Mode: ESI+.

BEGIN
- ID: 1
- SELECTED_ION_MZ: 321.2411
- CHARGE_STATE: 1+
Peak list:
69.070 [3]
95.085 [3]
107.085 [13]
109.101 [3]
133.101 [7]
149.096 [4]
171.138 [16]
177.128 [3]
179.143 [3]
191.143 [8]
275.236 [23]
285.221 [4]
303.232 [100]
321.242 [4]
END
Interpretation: Level 3: related to FA 18:3;O, with +C2H2 (+26.0157 Da). So [M+H]+ of C20H32O3. The link is tentative. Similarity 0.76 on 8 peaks. RT = 5.9 min

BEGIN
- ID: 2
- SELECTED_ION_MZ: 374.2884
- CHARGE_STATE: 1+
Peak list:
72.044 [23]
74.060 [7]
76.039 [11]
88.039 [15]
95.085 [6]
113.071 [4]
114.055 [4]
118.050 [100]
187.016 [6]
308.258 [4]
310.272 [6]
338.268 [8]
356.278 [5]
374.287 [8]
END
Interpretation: C20H40NO5+; most likely C20H39NO5 as [M+H]+. No structure assigned. RT = 6.0 min

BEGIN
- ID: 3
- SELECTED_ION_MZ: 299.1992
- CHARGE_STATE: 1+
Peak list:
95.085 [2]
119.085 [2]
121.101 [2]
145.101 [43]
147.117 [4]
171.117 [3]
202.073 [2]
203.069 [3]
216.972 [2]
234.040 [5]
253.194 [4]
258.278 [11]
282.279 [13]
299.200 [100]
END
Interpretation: Fragments: 171.117 C13H15+, 147.117 C11H15+, 145.101 C11H13+, 119.085 C9H11+. The ion is C20H27O2+. Possibly formed in the source. RT = 6.0 min

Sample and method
Organism or sample type: Equus quagga boehmi
Mass spectrometer: Q Exactive
Study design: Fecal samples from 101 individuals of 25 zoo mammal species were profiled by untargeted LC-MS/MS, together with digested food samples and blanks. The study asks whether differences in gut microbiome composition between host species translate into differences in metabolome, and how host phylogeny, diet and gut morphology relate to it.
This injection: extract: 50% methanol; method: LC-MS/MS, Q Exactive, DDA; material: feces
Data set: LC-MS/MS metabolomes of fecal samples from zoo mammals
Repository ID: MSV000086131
